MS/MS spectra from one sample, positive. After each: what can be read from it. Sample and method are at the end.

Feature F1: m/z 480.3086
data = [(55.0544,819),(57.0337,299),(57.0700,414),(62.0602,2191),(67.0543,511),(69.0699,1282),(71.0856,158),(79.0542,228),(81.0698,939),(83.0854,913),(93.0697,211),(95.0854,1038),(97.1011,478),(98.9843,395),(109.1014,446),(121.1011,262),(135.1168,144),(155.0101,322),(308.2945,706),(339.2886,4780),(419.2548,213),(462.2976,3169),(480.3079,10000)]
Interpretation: Level 3: LPE 18:1 | C23H46NO7P | [M+H]+. Eluted at 469 s.
Fragment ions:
- 480.3079 precursor
- 462.2976 C23H45NO6P+ loss of H2O
- 419.2548 C21H40O6P+ loss of C2H7NO
- 339.2886 C21H39O3+ loss of C2H8NO4P
- 308.2945 C20H38NO+ loss of C3H9O6P
- 155.0101 C3H8O5P+
- 121.1011 C9H13+
- 109.1014 C8H13+
- 98.9843 H4O4P+
- 97.1011 C7H13+
- 95.0854 C7H11+
- 93.0697 C7H9+
- 83.0854 C6H11+
- 81.0698 C6H9+
- 79.0542 C6H7+
- 69.0699 C5H9+
- 67.0543 C5H7+
- 62.0602 C2H8NO+
- 57.0700 C4H9+
- 57.0337 C3H5O+
- 55.0544 C4H7+

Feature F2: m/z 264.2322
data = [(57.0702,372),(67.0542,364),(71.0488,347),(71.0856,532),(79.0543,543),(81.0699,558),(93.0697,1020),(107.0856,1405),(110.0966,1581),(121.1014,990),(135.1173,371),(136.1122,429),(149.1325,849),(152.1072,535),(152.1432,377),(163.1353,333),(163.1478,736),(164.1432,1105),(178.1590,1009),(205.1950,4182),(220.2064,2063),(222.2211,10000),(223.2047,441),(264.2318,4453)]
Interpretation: The ion is C17H30NO+. Eluted at 478 s.
Fragment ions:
- 264.2318 precursor
- 223.2047 C15H27O+ loss of C2H3N
- 222.2211 C15H28N+ loss of C2H2O
- 220.2064 C15H26N+ loss of C2H4O
- 205.1950 C15H25+ loss of C2H5NO
- 178.1590 C12H20N+ loss of C5H10O
- 164.1432 C11H18N+ loss of C6H12O
- 163.1478 C12H19+ loss of C5H11NO
- 152.1072 C9H14NO+ loss of C8H16
- 149.1325 C11H17+ loss of C6H13NO
- 136.1122 C9H14N+ loss of C8H16O
- 121.1014 C9H13+ loss of C8H17NO
- 110.0966 C7H12N+ loss of C10H18O
- 107.0856 C8H11+ loss of C9H19NO
- 93.0697 C7H9+ loss of C10H21NO
- 81.0699 C6H9+ loss of C11H21NO
- 79.0543 C6H7+ loss of C11H23NO
- 71.0856 C5H11+ loss of C12H19NO

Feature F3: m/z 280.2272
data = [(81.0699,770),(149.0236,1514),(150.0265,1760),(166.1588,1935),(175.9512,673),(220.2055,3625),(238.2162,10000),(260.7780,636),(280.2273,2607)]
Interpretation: The ion is C17H30NO2+. Eluted at 474 s.
Fragment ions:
- 280.2273 precursor
- 238.2162 C15H28NO+ loss of C2H2O
- 220.2055 C15H26N+ loss of C2H4O2
- 166.1588 C11H20N+ loss of C6H10O2
- 81.0699 C6H9+ loss of C11H21NO2

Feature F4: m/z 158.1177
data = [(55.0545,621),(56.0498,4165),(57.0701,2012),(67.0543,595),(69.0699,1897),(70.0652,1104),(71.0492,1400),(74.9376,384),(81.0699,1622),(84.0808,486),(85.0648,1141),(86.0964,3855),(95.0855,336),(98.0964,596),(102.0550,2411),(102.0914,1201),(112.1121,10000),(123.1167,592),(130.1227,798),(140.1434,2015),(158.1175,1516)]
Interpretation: Ion C8H16NO2+, likely [M+H]+ of C8H15NO2; structure open. Likely class: Carboxylic acids and derivatives. Eluted at 474 s.
Fragment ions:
- 158.1175 precursor
- 130.1227 C7H16NO+ loss of CO
- 112.1121 C7H14N+ loss of CH2O2
- 102.0914 C5H12NO+ loss of C3H4O
- 102.0550 C4H8NO2+ loss of C4H8
- 98.0964 C6H12N+ loss of C2H4O2
- 86.0964 C5H12N+ loss of C3H4O2
- 85.0648 C5H9O+ loss of C3H7NO
- 84.0808 C5H10N+ loss of C3H6O2
- 81.0699 C6H9+ loss of C2H7NO2
- 71.0492 C4H7O+ loss of C4H9NO
- 70.0652 C4H8N+ loss of C4H8O2
- 69.0699 C5H9+ loss of C3H7NO2
- 67.0543 C5H7+ loss of C3H9NO2
- 57.0701 C4H9+ loss of C4H7NO2
- 56.0498 C3H6N+ loss of C5H10O2
- 55.0545 C4H7+ loss of C4H9NO2

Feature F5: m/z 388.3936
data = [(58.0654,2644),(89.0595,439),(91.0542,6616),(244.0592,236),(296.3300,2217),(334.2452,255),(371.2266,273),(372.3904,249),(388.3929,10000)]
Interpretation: N-Benzyldimethylstearyl ammonium, CCCCCCCCCCCCCCCCCC[N+](C)(C)Cc1ccccc1 or a close isomer (C27H50N, [M]+). Likely class: Benzene and substituted derivatives. Eluted at 479 s.
Chance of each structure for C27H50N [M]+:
- 97% N-Benzyldimethylstearyl ammonium, CCCCCCCCCCCCCCCCCC[N+](C)(C)Cc1ccccc1
- 3% other
Fragment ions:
- 388.3929 precursor
- 296.3300 C20H42N+ loss of C7H8
- 91.0542 C7H7+
- 58.0654 C3H8N+

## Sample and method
Organism or sample type: Pseudomonas aeruginosa
MS platform: Q Exactive
Health: cystic fibrosis clinical isolate
Material: culture
Strain: isolate VVP8
Extract: ethyl acetate then methanol
Medium: Lysogeny Broth (LB)
Project: P aeruginosa specialized metabolome
Tags: cystic fibrosis, pseudomonas
